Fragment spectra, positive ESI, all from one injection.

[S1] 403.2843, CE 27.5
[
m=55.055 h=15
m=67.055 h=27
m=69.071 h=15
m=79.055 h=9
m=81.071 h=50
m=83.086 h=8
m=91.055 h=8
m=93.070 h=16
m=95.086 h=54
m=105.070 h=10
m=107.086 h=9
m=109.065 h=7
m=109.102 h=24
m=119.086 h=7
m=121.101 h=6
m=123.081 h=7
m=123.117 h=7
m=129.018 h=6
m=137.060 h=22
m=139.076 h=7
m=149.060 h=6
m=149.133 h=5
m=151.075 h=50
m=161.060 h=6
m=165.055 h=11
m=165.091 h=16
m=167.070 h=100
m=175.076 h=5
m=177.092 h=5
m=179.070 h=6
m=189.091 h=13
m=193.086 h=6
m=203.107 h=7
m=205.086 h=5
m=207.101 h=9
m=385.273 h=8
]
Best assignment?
Ion formula C25H39O4+; adduct and structure open.
Peaks:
- 385.273 = C25H37O3+
- 207.101 = C12H15O3+
- 205.086 = C12H13O3+
- 203.107 = C13H15O2+
- 193.086 = C11H13O3+
- 189.091 = C12H13O2+
- 179.070 = C10H11O3+
- 177.092 = C11H13O2+
- 175.076 = C11H11O2+
- 167.070 = C9H11O3+
- 165.091 = C10H13O2+
- 165.055 = C9H9O3+
- 161.060 = C10H9O2+
- 151.075 = C9H11O2+
- 149.133 = C11H17+
- 149.060 = C9H9O2+
- 139.076 = C8H11O2+
- 137.060 = C8H9O2+
- 129.018 = C5H5O4+
- 123.117 = C9H15+
- 123.081 = C8H11O+
- 121.101 = C9H13+
- 119.086 = C9H11+
- 109.102 = C8H13+
- 109.065 = C7H9O+
- 107.086 = C8H11+
- 105.070 = C8H9+
- 95.086 = C7H11+
- 93.070 = C7H9+
- 91.055 = C7H7+
- 83.086 = C6H11+
- 81.071 = C6H9+
- 79.055 = C6H7+
- 69.071 = C5H9+
- 67.055 = C5H7+
- 55.055 = C4H7+

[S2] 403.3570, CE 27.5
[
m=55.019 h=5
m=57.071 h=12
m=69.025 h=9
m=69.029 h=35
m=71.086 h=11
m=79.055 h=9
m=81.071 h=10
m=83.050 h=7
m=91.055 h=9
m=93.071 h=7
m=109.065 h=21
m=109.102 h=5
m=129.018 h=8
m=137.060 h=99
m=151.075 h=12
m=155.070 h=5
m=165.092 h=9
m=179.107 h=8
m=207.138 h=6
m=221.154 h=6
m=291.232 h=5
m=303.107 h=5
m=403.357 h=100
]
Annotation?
Ion formula C27H47O2+; adduct and structure open.
Possible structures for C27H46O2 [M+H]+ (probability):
- delta-Tocopherol, Cc1cc(O)cc2c1OC(C)(CCCC(C)CCCC(C)CCCC(C)C)CC2, p=34%
- Cc1cc(O)cc2c1OC(C)C(CCCC(C)CCCC(C)CCCC(C)C)C2, p=5%
- 2-methyl-6-phytylhydroquinone, CC(=CCc1cc(O)cc(C)c1O)CCCC(C)CCCC(C)CCCC(C)C, p=3%
- CC(=CCc1cc(O)c(C)cc1O)CCCC(C)CCCC(C)CCCC(C)C, p=3%
- other, p=55%
Peaks:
- 403.357 = precursor
- 291.232 = C19H31O2+
- 221.154 = C14H21O2+
- 207.138 = C13H19O2+
- 179.107 = C11H15O2+
- 165.092 = C10H13O2+
- 151.075 = C9H11O2+
- 137.060 = C8H9O2+
- 109.102 = C8H13+
- 109.065 = C7H9O+
- 93.071 = C7H9+
- 91.055 = C7H7+
- 83.050 = C5H7O+
- 81.071 = C6H9+
- 79.055 = C6H7+
- 71.086 = C5H11+
- 57.071 = C4H9+
- 55.019 = C3H3O+

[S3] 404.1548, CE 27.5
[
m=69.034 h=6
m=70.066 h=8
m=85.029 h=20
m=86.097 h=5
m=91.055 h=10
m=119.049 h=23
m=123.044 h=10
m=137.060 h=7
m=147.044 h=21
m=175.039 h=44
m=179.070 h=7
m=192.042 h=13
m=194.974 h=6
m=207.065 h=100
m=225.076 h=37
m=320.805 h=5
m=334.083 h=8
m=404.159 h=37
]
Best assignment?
C17H26NO10+; most likely C17H22O10 as [M+NH4]+. No structure assigned. Likely class: Organooxygen compounds.
Possible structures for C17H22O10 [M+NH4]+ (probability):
- Sinapic acid O-glucoside, COc1cc(C=CC(=O)O)cc(OC)c1OC1OC(CO)C(O)C(O)C1O, p=49%
- Sinapoylhexoside, COc1cc(C=CC(=O)OC2OC(CO)C(O)C(O)C2O)cc(OC)c1O, p=18%
- other, p=33%
Peaks:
- 404.159 = precursor
- 225.076 = C11H13O5+
- 207.065 = C11H11O4+
- 192.042 = C10H8O4+•
- 179.070 = C10H11O3+
- 175.039 = C10H7O3+
- 147.044 = C9H7O2+
- 137.060 = C8H9O2+
- 123.044 = C7H7O2+
- 119.049 = C8H7O+
- 91.055 = C7H7+
- 85.029 = C4H5O2+
- 69.034 = C4H5O+

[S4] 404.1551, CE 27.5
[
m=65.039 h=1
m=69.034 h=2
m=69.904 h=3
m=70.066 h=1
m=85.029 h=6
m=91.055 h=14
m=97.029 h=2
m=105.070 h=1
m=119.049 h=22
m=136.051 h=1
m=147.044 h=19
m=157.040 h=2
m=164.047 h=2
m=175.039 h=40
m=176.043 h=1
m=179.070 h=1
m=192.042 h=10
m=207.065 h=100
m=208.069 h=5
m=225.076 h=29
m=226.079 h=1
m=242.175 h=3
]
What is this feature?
C17H26NO10+; most likely C17H22O10 as [M+NH4]+. No structure assigned. Likely class: Organooxygen compounds.
Possible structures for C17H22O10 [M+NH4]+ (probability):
- Sinapic acid O-glucoside, COc1cc(C=CC(=O)O)cc(OC)c1OC1OC(CO)C(O)C(O)C1O, p=44%
- Sinapoylhexoside, COc1cc(C=CC(=O)OC2OC(CO)C(O)C(O)C2O)cc(OC)c1O, p=40%
- other, p=16%
Peaks:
- 225.076 = C11H13O5+
- 207.065 = C11H11O4+
- 192.042 = C10H8O4+•
- 175.039 = C10H7O3+
- 147.044 = C9H7O2+
- 119.049 = C8H7O+
- 91.055 = C7H7+
- 85.029 = C4H5O2+

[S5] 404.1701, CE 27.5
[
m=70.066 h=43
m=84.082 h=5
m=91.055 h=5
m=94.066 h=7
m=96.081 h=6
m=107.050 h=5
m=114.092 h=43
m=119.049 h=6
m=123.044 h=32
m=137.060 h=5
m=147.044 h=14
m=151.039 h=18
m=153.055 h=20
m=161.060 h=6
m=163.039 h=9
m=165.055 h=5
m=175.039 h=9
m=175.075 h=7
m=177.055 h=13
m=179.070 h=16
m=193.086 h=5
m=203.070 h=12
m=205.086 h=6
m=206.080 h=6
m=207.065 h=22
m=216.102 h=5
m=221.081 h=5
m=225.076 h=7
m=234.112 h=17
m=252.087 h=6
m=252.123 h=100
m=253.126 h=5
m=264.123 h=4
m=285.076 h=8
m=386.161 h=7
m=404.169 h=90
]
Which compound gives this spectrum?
C21H26NO7+; most likely C21H25NO7 as [M+H]+. No structure assigned.
Peaks:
- 404.169 = precursor
- 386.161 = C21H24NO6+
- 285.076 = C16H13O5+
- 264.123 = C14H18NO4+
- 252.123 = C13H18NO4+
- 252.087 = C12H14NO5+
- 234.112 = C13H16NO3+
- 225.076 = C11H13O5+
- 221.081 = C12H13O4+
- 216.102 = C13H14NO2+
- 207.065 = C11H11O4+
- 205.086 = C12H13O3+
- 203.070 = C12H11O3+
- 193.086 = C11H13O3+
- 179.070 = C10H11O3+
- 177.055 = C10H9O3+
- 175.075 = C11H11O2+
- 175.039 = C10H7O3+
- 165.055 = C9H9O3+
- 163.039 = C9H7O3+
- 161.060 = C10H9O2+
- 153.055 = C8H9O3+
- 151.039 = C8H7O3+
- 147.044 = C9H7O2+
- 137.060 = C8H9O2+
- 123.044 = C7H7O2+
- 119.049 = C8H7O+
- 114.092 = C6H12NO+
- 107.050 = C7H7O+
- 96.081 = C6H10N+
- 94.066 = C6H8N+
- 91.055 = C7H7+
- 84.082 = C5H10N+
- 70.066 = C4H8N+

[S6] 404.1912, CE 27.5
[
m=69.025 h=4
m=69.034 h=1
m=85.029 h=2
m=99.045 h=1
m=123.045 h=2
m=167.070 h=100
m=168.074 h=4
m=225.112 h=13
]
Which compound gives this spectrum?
C18H30NO9+; most likely C18H26O9 as [M+NH4]+. No structure assigned. Likely class: Organooxygen compounds.
Possible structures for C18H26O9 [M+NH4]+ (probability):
- COc1cc(CCC(C)=O)cc(OC)c1OC1OC(CO)C(O)C(O)C1O (in silico), p=17%
- other, p=83%
Peaks:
- 225.112 = C12H17O4+
- 167.070 = C9H11O3+

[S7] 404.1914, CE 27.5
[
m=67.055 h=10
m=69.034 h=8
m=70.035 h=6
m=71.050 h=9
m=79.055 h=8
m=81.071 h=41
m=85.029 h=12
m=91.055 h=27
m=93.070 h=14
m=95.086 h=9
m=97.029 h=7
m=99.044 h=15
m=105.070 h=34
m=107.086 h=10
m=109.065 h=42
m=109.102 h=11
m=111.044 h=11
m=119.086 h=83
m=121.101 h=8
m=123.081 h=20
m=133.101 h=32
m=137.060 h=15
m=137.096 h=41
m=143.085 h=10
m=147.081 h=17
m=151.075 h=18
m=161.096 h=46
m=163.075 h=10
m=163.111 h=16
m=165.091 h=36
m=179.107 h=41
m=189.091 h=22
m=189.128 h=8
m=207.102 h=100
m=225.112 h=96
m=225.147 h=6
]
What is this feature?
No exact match. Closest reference: Deoxyloganic acid (Not validated), CC1CCC2C(C(=O)O)=COC(OC3OC(CO)C(O)C(O)C3O)C12 ([M+NH4]+ 378.1759), shifted by +26.0157 (+C2H2). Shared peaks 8, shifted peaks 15. So [M+NH4]+ of C18H26O9. Treat the relationship as a lead only. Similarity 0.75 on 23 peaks.
Peaks:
- 225.112 = C12H17O4+
- 207.102 = C12H15O3+
- 189.091 = C12H13O2+
- 179.107 = C11H15O2+
- 163.111 = C11H15O+
- 163.075 = C10H11O2+
- 161.096 = C11H13O+
- 151.075 = C9H11O2+
- 143.085 = C11H11+
- 137.096 = C9H13O+
- 133.101 = C10H13+
- 121.101 = C9H13+
- 119.086 = C9H11+
- 109.065 = C7H9O+
- 107.086 = C8H11+
- 105.070 = C8H9+
- 97.029 = C5H5O2+
- 95.086 = C7H11+
- 93.070 = C7H9+
- 91.055 = C7H7+
- 81.071 = C6H9+
- 79.055 = C6H7+
- 69.034 = C4H5O+
- 67.055 = C5H7+

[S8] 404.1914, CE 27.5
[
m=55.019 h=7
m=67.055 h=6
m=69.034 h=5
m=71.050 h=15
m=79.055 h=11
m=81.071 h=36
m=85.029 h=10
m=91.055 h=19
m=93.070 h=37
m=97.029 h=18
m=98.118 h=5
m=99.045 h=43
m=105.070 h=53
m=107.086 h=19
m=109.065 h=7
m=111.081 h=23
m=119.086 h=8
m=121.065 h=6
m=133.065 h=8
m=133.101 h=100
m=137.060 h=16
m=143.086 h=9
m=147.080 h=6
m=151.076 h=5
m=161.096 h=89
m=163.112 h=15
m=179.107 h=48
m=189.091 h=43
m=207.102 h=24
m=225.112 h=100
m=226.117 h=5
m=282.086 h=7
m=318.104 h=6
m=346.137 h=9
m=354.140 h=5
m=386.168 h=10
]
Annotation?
C18H30NO9+; most likely C18H26O9 as [M+NH4]+. No structure assigned.
Peaks:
- 225.112 = C12H17O4+
- 207.102 = C12H15O3+
- 189.091 = C12H13O2+
- 179.107 = C11H15O2+
- 163.112 = C11H15O+
- 161.096 = C11H13O+
- 151.076 = C9H11O2+
- 147.080 = C10H11O+
- 143.086 = C11H11+
- 137.060 = C8H9O2+
- 133.101 = C10H13+
- 133.065 = C9H9O+
- 121.065 = C8H9O+
- 119.086 = C9H11+
- 111.081 = C7H11O+
- 109.065 = C7H9O+
- 107.086 = C8H11+
- 105.070 = C8H9+
- 99.045 = C5H7O2+
- 97.029 = C5H5O2+
- 93.070 = C7H9+
- 91.055 = C7H7+
- 85.029 = C4H5O2+
- 81.071 = C6H9+
- 79.055 = C6H7+
- 71.050 = C4H7O+
- 69.034 = C4H5O+
- 67.055 = C5H7+
- 55.019 = C3H3O+

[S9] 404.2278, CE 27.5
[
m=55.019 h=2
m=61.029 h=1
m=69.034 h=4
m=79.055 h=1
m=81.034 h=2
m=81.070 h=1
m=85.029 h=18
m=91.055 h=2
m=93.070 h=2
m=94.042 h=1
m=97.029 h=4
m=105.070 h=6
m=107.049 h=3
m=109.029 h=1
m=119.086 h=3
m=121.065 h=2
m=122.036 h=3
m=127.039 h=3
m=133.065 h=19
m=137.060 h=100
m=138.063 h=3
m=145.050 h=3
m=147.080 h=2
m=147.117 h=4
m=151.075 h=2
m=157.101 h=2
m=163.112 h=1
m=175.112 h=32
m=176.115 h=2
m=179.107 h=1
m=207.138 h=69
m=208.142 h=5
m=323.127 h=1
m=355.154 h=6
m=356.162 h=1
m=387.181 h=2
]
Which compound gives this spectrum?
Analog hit: Dihydroconiferin | COc1cc(CCCO)ccc1OC1OC(CO)C(O)C(O)C1O | [M+NH4]+ | delta +42.0470 | +C3H6. (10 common, 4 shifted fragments) Ion C19H34NO8+, neutral C19H30O8. The link is tentative. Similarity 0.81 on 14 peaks.
Peaks:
- 207.138 = C13H19O2+
- 179.107 = C11H15O2+
- 175.112 = C12H15O+
- 151.075 = C9H11O2+
- 147.117 = C11H15+
- 147.080 = C10H11O+
- 145.050 = C6H9O4+
- 137.060 = C8H9O2+
- 133.065 = C9H9O+
- 127.039 = C6H7O3+
- 105.070 = C8H9+
- 97.029 = C5H5O2+
- 85.029 = C4H5O2+
- 81.070 = C6H9+
- 81.034 = C5H5O+

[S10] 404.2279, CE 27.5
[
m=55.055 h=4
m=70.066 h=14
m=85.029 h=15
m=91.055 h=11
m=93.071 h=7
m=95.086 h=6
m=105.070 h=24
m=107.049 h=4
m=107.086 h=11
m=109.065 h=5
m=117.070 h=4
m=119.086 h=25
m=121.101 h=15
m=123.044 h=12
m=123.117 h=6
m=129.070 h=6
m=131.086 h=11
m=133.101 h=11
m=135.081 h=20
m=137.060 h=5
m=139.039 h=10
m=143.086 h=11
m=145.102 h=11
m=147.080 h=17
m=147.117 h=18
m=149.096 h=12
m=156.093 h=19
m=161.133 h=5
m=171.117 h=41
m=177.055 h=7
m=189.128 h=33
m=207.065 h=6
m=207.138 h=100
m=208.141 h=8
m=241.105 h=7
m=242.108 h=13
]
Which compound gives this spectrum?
C19H34NO8+; most likely C19H30O8 as [M+NH4]+. No structure assigned. Likely class: Prenol lipids.
Peaks:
- 207.138 = C13H19O2+
- 207.065 = C11H11O4+
- 189.128 = C13H17O+
- 177.055 = C10H9O3+
- 171.117 = C13H15+
- 161.133 = C12H17+
- 156.093 = C12H12+•
- 149.096 = C10H13O+
- 147.117 = C11H15+
- 147.080 = C10H11O+
- 145.102 = C11H13+
- 143.086 = C11H11+
- 139.039 = C7H7O3+
- 137.060 = C8H9O2+
- 135.081 = C9H11O+
- 133.101 = C10H13+
- 131.086 = C10H11+
- 129.070 = C10H9+
- 123.117 = C9H15+
- 123.044 = C7H7O2+
- 121.101 = C9H13+
- 119.086 = C9H11+
- 117.070 = C9H9+
- 109.065 = C7H9O+
- 107.086 = C8H11+
- 107.049 = C7H7O+
- 105.070 = C8H9+
- 95.086 = C7H11+
- 93.071 = C7H9+
- 91.055 = C7H7+
- 85.029 = C4H5O2+
- 55.055 = C4H7+

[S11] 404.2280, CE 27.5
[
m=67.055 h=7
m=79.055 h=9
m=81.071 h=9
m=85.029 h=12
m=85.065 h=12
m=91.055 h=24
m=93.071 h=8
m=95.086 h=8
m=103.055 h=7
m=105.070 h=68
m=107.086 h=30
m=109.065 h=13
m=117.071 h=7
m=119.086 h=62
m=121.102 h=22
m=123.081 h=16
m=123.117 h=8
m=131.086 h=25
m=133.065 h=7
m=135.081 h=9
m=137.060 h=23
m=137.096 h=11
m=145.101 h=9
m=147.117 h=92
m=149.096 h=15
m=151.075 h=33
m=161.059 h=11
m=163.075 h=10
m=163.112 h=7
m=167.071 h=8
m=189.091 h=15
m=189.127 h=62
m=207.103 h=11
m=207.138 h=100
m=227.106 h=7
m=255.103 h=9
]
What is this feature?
C19H34NO8+; most likely C19H30O8 as [M+NH4]+. No structure assigned.
Peaks:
- 207.138 = C13H19O2+
- 207.103 = C12H15O3+
- 189.127 = C13H17O+
- 189.091 = C12H13O2+
- 167.071 = C9H11O3+
- 163.112 = C11H15O+
- 163.075 = C10H11O2+
- 161.059 = C10H9O2+
- 151.075 = C9H11O2+
- 149.096 = C10H13O+
- 147.117 = C11H15+
- 145.101 = C11H13+
- 137.096 = C9H13O+
- 137.060 = C8H9O2+
- 135.081 = C9H11O+
- 133.065 = C9H9O+
- 131.086 = C10H11+
- 123.117 = C9H15+
- 123.081 = C8H11O+
- 121.102 = C9H13+
- 119.086 = C9H11+
- 117.071 = C9H9+
- 109.065 = C7H9O+
- 107.086 = C8H11+
- 105.070 = C8H9+
- 103.055 = C8H7+
- 95.086 = C7H11+
- 93.071 = C7H9+
- 91.055 = C7H7+
- 85.065 = C5H9O+
- 85.029 = C4H5O2+
- 81.071 = C6H9+
- 79.055 = C6H7+
- 67.055 = C5H7+

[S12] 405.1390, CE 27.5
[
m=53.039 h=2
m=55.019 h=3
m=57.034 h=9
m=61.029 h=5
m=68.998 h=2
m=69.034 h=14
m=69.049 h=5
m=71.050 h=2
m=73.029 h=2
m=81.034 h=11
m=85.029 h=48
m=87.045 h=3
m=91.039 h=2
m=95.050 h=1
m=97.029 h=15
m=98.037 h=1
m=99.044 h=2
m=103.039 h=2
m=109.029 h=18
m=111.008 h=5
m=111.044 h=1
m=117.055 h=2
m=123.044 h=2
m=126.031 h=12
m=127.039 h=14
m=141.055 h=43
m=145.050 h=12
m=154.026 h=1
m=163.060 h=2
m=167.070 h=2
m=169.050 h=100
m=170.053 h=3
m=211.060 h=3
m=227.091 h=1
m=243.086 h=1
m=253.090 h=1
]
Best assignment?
C17H25O11+; most likely C17H24O11 as [M+H]+. No structure assigned.
Peaks:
- 169.050 = C8H9O4+
- 145.050 = C6H9O4+
- 141.055 = C7H9O3+
- 127.039 = C6H7O3+
- 126.031 = C6H6O3+•
- 111.008 = C5H3O3+
- 109.029 = C6H5O2+
- 97.029 = C5H5O2+
- 85.029 = C4H5O2+
- 81.034 = C5H5O+
- 69.034 = C4H5O+
- 61.029 = C2H5O2+
- 57.034 = C3H5O+

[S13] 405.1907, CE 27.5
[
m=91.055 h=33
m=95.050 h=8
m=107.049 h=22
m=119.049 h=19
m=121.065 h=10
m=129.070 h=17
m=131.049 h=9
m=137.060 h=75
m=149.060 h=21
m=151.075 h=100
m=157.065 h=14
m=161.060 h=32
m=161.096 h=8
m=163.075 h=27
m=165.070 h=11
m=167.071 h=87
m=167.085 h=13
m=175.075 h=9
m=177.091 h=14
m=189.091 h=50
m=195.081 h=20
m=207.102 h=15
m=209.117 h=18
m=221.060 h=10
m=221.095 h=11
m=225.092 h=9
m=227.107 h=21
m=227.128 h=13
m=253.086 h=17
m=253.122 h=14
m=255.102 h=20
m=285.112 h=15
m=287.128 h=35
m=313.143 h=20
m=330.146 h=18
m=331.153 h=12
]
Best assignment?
C22H29O7+; most likely C22H28O7 as [M+H]+. No structure assigned.
Peaks:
- 330.146 = C19H22O5+•
- 287.128 = C17H19O4+
- 285.112 = C17H17O4+
- 255.102 = C16H15O3+
- 227.128 = C12H19O4+
- 227.107 = C15H15O2+
- 225.092 = C15H13O2+
- 221.095 = C16H13O+
- 221.060 = C15H9O2+
- 209.117 = C12H17O3+
- 207.102 = C12H15O3+
- 195.081 = C14H11O+
- 189.091 = C12H13O2+
- 177.091 = C11H13O2+
- 175.075 = C11H11O2+
- 167.085 = C13H11+
- 167.071 = C9H11O3+
- 165.070 = C13H9+
- 163.075 = C10H11O2+
- 161.096 = C11H13O+
- 161.060 = C10H9O2+
- 157.065 = C11H9O+
- 151.075 = C9H11O2+
- 149.060 = C9H9O2+
- 137.060 = C8H9O2+
- 131.049 = C9H7O+
- 129.070 = C10H9+
- 121.065 = C8H9O+
- 119.049 = C8H7O+
- 107.049 = C7H7O+
- 95.050 = C6H7O+
- 91.055 = C7H7+

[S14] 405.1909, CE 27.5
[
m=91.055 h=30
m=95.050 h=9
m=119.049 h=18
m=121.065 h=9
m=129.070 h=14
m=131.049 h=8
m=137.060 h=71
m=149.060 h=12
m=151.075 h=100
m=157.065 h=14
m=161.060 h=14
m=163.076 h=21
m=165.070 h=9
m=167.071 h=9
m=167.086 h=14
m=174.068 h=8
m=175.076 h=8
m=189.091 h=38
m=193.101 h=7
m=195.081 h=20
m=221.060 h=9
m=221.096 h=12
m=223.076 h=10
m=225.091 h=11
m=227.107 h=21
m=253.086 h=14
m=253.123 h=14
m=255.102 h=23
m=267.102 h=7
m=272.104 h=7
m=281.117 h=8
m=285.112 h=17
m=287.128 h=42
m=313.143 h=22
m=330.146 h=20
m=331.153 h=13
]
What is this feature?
C22H29O7+; most likely C22H28O7 as [M+H]+. No structure assigned.
Peaks:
- 330.146 = C19H22O5+•
- 313.143 = C19H21O4+
- 287.128 = C17H19O4+
- 285.112 = C17H17O4+
- 255.102 = C16H15O3+
- 253.123 = C17H17O2+
- 227.107 = C15H15O2+
- 225.091 = C15H13O2+
- 221.096 = C16H13O+
- 221.060 = C15H9O2+
- 195.081 = C14H11O+
- 193.101 = C15H13+
- 189.091 = C12H13O2+
- 175.076 = C11H11O2+
- 167.086 = C13H11+
- 167.071 = C9H11O3+
- 165.070 = C13H9+
- 163.076 = C10H11O2+
- 161.060 = C10H9O2+
- 157.065 = C11H9O+
- 151.075 = C9H11O2+
- 149.060 = C9H9O2+
- 137.060 = C8H9O2+
- 131.049 = C9H7O+
- 129.070 = C10H9+
- 121.065 = C8H9O+
- 119.049 = C8H7O+
- 95.050 = C6H7O+
- 91.055 = C7H7+

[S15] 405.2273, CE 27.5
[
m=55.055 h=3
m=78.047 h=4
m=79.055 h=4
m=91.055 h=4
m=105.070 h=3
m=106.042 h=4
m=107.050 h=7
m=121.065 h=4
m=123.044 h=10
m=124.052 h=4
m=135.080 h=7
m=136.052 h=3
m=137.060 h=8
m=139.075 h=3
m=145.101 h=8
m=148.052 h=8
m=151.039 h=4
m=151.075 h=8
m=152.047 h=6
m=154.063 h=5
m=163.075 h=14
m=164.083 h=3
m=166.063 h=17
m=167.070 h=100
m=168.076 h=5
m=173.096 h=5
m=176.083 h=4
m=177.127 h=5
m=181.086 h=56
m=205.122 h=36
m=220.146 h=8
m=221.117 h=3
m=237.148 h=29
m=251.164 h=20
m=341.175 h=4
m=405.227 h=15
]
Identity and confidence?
Ion formula C23H33O6+; adduct and structure open. Likely class: Dibenzylbutane lignans.
Peaks:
- 405.227 = precursor
- 341.175 = C21H25O4+
- 251.164 = C15H23O3+
- 237.148 = C14H21O3+
- 205.122 = C13H17O2+
- 181.086 = C10H13O3+
- 177.127 = C12H17O+
- 173.096 = C12H13O+
- 167.070 = C9H11O3+
- 166.063 = C9H10O3+•
- 163.075 = C10H11O2+
- 151.075 = C9H11O2+
- 145.101 = C11H13+
- 137.060 = C8H9O2+
- 135.080 = C9H11O+
- 123.044 = C7H7O2+
- 121.065 = C8H9O+
- 107.050 = C7H7O+
- 91.055 = C7H7+

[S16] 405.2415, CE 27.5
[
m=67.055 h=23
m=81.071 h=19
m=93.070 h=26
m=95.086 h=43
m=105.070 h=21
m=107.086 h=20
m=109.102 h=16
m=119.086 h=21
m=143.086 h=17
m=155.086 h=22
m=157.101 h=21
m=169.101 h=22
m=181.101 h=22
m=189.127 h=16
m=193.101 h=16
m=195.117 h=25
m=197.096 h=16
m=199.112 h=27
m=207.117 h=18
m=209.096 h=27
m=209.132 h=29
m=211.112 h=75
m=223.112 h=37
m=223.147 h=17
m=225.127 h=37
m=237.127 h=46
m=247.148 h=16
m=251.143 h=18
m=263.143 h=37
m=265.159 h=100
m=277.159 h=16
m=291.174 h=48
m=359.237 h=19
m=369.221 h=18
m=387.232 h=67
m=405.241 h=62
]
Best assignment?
Ion formula C27H33O3+; adduct and structure open.
Peaks:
- 405.241 = precursor
- 387.232 = C27H31O2+
- 369.221 = C27H29O+
- 359.237 = C26H31O+
- 291.174 = C21H23O+
- 277.159 = C20H21O+
- 265.159 = C19H21O+
- 263.143 = C19H19O+
- 251.143 = C18H19O+
- 247.148 = C19H19+
- 237.127 = C17H17O+
- 225.127 = C16H17O+
- 223.112 = C16H15O+
- 211.112 = C15H15O+
- 209.132 = C16H17+
- 209.096 = C15H13O+
- 207.117 = C16H15+
- 199.112 = C14H15O+
- 197.096 = C14H13O+
- 195.117 = C15H15+
- 193.101 = C15H13+
- 189.127 = C13H17O+
- 181.101 = C14H13+
- 169.101 = C13H13+
- 157.101 = C12H13+
- 155.086 = C12H11+
- 143.086 = C11H11+
- 119.086 = C9H11+
- 109.102 = C8H13+
- 107.086 = C8H11+
- 105.070 = C8H9+
- 95.086 = C7H11+
- 93.070 = C7H9+
- 81.071 = C6H9+
- 67.055 = C5H7+

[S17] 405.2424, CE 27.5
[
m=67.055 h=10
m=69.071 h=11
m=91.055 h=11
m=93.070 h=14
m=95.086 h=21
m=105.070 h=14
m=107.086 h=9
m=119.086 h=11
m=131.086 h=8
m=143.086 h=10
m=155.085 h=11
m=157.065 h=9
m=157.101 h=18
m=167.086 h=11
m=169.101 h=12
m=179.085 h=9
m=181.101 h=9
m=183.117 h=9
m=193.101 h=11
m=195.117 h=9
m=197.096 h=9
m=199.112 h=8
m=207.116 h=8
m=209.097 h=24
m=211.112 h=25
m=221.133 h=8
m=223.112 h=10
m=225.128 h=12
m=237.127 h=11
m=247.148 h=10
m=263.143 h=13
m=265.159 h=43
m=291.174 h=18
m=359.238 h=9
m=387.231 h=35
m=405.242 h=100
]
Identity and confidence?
Ion formula C27H33O3+; adduct and structure open.
Peaks:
- 405.242 = precursor
- 387.231 = C27H31O2+
- 359.238 = C26H31O+
- 291.174 = C21H23O+
- 265.159 = C19H21O+
- 263.143 = C19H19O+
- 247.148 = C19H19+
- 237.127 = C17H17O+
- 225.128 = C16H17O+
- 223.112 = C16H15O+
- 221.133 = C17H17+
- 211.112 = C15H15O+
- 209.097 = C15H13O+
- 199.112 = C14H15O+
- 197.096 = C14H13O+
- 195.117 = C15H15+
- 193.101 = C15H13+
- 183.117 = C14H15+
- 181.101 = C14H13+
- 179.085 = C14H11+
- 169.101 = C13H13+
- 167.086 = C13H11+
- 157.101 = C12H13+
- 157.065 = C11H9O+
- 155.085 = C12H11+
- 143.086 = C11H11+
- 131.086 = C10H11+
- 119.086 = C9H11+
- 107.086 = C8H11+
- 105.070 = C8H9+
- 95.086 = C7H11+
- 93.070 = C7H9+
- 91.055 = C7H7+
- 69.071 = C5H9+
- 67.055 = C5H7+

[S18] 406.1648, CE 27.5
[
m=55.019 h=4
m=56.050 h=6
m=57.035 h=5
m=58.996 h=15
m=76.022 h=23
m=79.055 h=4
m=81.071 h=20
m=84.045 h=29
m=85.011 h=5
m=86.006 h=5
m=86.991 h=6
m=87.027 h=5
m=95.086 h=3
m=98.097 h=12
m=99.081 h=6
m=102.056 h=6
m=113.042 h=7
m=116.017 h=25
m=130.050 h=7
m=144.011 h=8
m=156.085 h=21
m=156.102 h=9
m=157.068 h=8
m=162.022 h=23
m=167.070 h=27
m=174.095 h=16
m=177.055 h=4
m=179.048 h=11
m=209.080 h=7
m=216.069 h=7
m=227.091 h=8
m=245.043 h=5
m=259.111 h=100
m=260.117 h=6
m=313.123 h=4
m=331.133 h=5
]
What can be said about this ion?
C16H28N3O7S+; most likely C16H27N3O7S as [M+H]+. No structure assigned. Likely class: Carboxylic acids and derivatives.
Possible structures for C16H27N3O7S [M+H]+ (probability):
- CCCC(CC=O)SCC(NC(=O)CCC(N)C(=O)O)C(=O)NCC(=O)O, p=30%
- other, p=70%
Peaks:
- 331.133 = C14H23N2O5S+
- 313.123 = C14H21N2O4S+
- 259.111 = C11H19N2O3S+
- 227.091 = C11H15O5+
- 216.069 = C9H14NO3S+
- 209.080 = C11H13O4+
- 174.095 = C8H16NOS+
- 167.070 = C9H11O3+
- 162.022 = C5H8NO3S+
- 157.068 = C8H13OS+
- 156.102 = C8H14NO2+
- 156.085 = C8H14NS+
- 144.011 = C5H6NO2S+
- 130.050 = C5H8NO3+
- 116.017 = C4H6NOS+
- 113.042 = C6H9S+
- 102.056 = C4H8NO2+
- 99.081 = C6H11O+
- 98.097 = C6H12N+
- 87.027 = C4H7S+
- 86.991 = C3H3OS+
- 86.006 = C3H4NS+
- 85.011 = C4H5S+
- 84.045 = C4H6NO+
- 81.071 = C6H9+
- 76.022 = C2H6NS+
- 58.996 = C2H3S+
- 57.035 = C3H5O+
- 56.050 = C3H6N+

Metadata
Organism listed for the study: Schisandra chinensis
Instrument: Q Exactive
Study: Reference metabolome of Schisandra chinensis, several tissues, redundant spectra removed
